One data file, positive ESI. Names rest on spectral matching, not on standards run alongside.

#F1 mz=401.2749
(70.067, 3733)[C4H8N+] (72.080, 5186)[C4H10N+] (86.098, 10000)[C5H12N+] (112.083, 3074) (129.106, 4221) (171.111, 851)[C8H15N2O2+] (185.164, 1317)[C10H21N2O+]
ID: C19H37N4O5+; most likely C19H36N4O5 as [M+H]+. No structure assigned. Confidence 0.95. Eluted at 766 s.

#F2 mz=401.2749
(72.081, 8218)[C4H10N+] (86.097, 10000)[C5H12N+] (90.981, 304) (129.102, 5566)[C6H13N2O+] (143.119, 2416)[C7H15N2O+] (171.110, 3110) (171.151, 643)[C9H19N2O+] (185.166, 9194)[C10H21N2O+] (189.128, 2791)[C13H17O+] (238.075, 603)
ID: C19H37N4O5+; most likely C19H36N4O5 as [M+H]+. No structure assigned. Class: Polypeptides. Confidence 0.93. Eluted at 779 s.

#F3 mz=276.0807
(148.052, 562) (197.068, 478) (199.087, 885) (210.064, 1059)[C12H8N3O+ loss of CH6OS] (216.035, 633) (242.037, 524)[C12H8N3OS+ loss of CH6O] (243.047, 1829) (244.054, 10000)[C12H10N3OS+ loss of CH4O] (258.065, 1786) (276.083, 9683)
ID: C13H13N3O2S, [M+H]+: Collismycin A or an isomer (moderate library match). COc1cc(-c2ccccn2)nc(C=NO)c1SC. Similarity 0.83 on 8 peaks. Eluted at 800 s.

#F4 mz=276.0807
(182.071, 732)[C11H8N3+ loss of C2H6O2S] (189.030, 779) (203.064, 514) (210.065, 1356)[C12H8N3O+ loss of CH6OS] (213.094, 1020) (231.058, 2141)[C12H11N2OS+ loss of CH3NO] (242.035, 780)[C12H8N3OS+ loss of CH6O] (243.046, 980) (244.054, 7427)[C12H10N3OS+ loss of CH4O] (276.079, 10000)[precursor]
ID: Tentative: Collismycin A (C13H13N3O2S, [M+H]+), COc1cc(-c2ccccn2)nc(C=NO)c1SC, or a close isomer. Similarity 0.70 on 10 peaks. Eluted at 802 s.

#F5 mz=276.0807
(159.010, 384) (182.053, 384) (185.063, 778) (210.064, 1750)[C12H8N3O+ loss of CH6OS] (213.106, 479) (231.058, 2001)[C12H11N2OS+ loss of CH3NO] (243.041, 2368) (244.055, 10000)[C12H10N3OS+ loss of CH4O] (258.071, 1086)[C13H12N3OS+ loss of H2O] (276.081, 8726)[precursor]
ID: Level 3: C13H13N3O2S | [M+H]+ | Collismycin A or isomer | c1cccc(-c2cc(OC)c(SC)c(C=NO)n2)n1. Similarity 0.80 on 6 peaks. Eluted at 829 s.

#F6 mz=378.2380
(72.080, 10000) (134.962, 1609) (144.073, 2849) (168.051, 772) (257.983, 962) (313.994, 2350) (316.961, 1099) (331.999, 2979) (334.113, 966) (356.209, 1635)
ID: Unknown. Eluted at 854 s.

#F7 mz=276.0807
(104.044, 495) (181.061, 625) (182.067, 390) (210.063, 562) (226.041, 500)[C12H8N3S+ loss of CH6O2] (231.059, 786)[C12H11N2OS+ loss of CH3NO] (243.044, 916) (244.053, 10000)[C12H10N3OS+ loss of CH4O] (258.068, 1181)[C13H12N3OS+ loss of H2O] (276.080, 5630)[precursor]
ID: [M+H]+ of C13H13N3O2S. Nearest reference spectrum Collismycin A, COc1cc(-c2ccccn2)nc(C=NO)c1SC; the fit is partial, so an isomer is as likely. Belongs to Organoheterocyclic compounds / Pyridines and derivatives. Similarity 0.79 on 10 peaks. Eluted at 855 s.

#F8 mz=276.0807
(171.049, 280) (202.069, 271) (209.047, 261) (212.081, 664)[C12H10N3O+ loss of CH4OS] (213.050, 489)[C12H9N2S+ loss of CH5NO2] (217.038, 395) (231.048, 413) (244.052, 5474)[C12H10N3OS+ loss of CH4O] (258.067, 1383)[C13H12N3OS+ loss of H2O] (276.081, 10000)[precursor]
ID: Formula C13H13N3O2S, ion [M+H]+. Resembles Collismycin A (COc1cc(-c2ccccn2)nc(C=NO)c1SC) but not peak for peak; possibly an isomer. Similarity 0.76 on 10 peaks. Eluted at 857 s.

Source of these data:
Species: Nocardia sp.
Mass spectrometer: 6530A Q-TOF LC/MS
Strain: CC227C
Latitude and longitude as deposited: 26.59 N, 102.03 W
Title: Mexican Actinobacterial Isolates
